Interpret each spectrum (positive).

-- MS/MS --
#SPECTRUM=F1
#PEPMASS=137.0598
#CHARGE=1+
81.0698 | 100 C6H9+ (C2O2 lost); 109.0647 | 58 C7H9O+ (CO lost); 91.0541 | 47 C7H7+ (CH2O2 lost); 67.0543 | 44 C5H7+ (C3H2O2 lost); 137.0597 | 44 precursor; 95.0855 | 43
93.0698 | 28 C7H9+ (CO2 lost); 79.0541 | 25 C6H7+ (C2H2O2 lost); 109.1009 | 20; 119.0855 | 17; 81.0335 | 17 C5H5O+ (C3H4O lost); 95.0494 | 14 C6H7O+ (C2H2O lost)
55.0181 | 13 C3H3O+ (C5H6O lost); 119.0489 | 12 C8H7O+ (H2O lost)
Call: Composition C8H9O2+; not identified further. It comes off at 1.8 min.

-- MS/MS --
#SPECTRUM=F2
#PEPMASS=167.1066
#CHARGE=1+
167.1064 | 100 precursor; 93.0697 | 86 C7H9+ (C3H6O2 lost); 121.1010 | 78 C9H13+ (CH2O2 lost); 79.0541 | 77 C6H7+ (C4H8O2 lost); 107.0853 | 58 C8H11+ (C2H4O2 lost); 149.0958 | 43 C10H13O+ (H2O lost)
67.0543 | 43 C5H7+; 107.0490 | 41 C7H7O+ (C3H8O lost); 81.0334 | 38 C5H5O+ (C5H10O lost); 71.0126 | 35 C3H3O2+ (C7H12 lost); 83.0491 | 34 C5H7O+ (C5H8O lost); 121.0648 | 31 C8H9O+ (C2H6O lost)
81.0698 | 30 C6H9+ (C4H6O2 lost); 121.0839 | 30
Call: Composition C10H15O2+; not identified further. It comes off at 1.8 min.

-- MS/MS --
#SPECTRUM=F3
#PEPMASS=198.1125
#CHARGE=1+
74.0963 | 100; 135.1167 | 30; 100.0755 | 29; 93.0698 | 28 C7H9+; 69.0698 | 26 C5H9+; 67.0543 | 20 C5H7+
83.0855 | 20 C6H11+; 55.0545 | 19 C4H7+; 107.0855 | 18 C8H11+ (C2H5NO3 lost); 79.0542 | 15 C6H7+; 81.0699 | 15 C6H9+; 57.0701 | 13 C4H9+
121.1011 | 13 C9H13+ (CH3NO3 lost); 95.0854 | 12 C7H11+
Call: Composition C10H16NO3+; not identified further. It comes off at 2.2 min.

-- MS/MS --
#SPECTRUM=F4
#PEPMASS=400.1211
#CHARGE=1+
355.0629 | 100 C19H15O5S+ (C2H7N lost); 261.0210 | 63 C13H9O4S+; 273.0902 | 14 C19H13O2+; 197.0590 | 11 C13H9O2+; 200.1280 | 7; 153.0008 | 7 C7H5O2S+
257.0959 | 7 C19H13O+
Call: Ion formula probably C21H22NO5S+. It comes off at 4.3 min.

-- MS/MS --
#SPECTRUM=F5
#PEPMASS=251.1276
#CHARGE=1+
149.0593 | 100 C9H9O2+; 233.1166 | 82 C14H17O3+ (H2O lost); 205.1218 | 61 C13H17O2+ (CH2O2 lost); 121.0282 | 44 C7H5O2+; 69.0335 | 10 C4H5O+; 95.0855 | 5 C7H11+
79.0542 | 4 C6H7+; 113.9904 | 4; 117.9107 | 4
Call: Likely formula C14H18O4 ([M+H]+, ion C14H19O4+). Class: Organooxygen compounds. It comes off at 5.7 min.
Chance of each structure for C14H18O4 [M+H]+: 5-(4-ethoxyphenyl)-3-methyl-5-oxopentanoic acid, CCOc1ccc(C(=O)CC(C)CC(=O)O)cc1 0.22; 6-(4-ethoxyphenyl)-6-oxohexanoic acid, CCOc1ccc(C(=O)CCCCC(=O)O)cc1 0.17; other 0.61

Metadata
Mass spectrometer: Q Exactive
Sample metadata: run type: blank
Study: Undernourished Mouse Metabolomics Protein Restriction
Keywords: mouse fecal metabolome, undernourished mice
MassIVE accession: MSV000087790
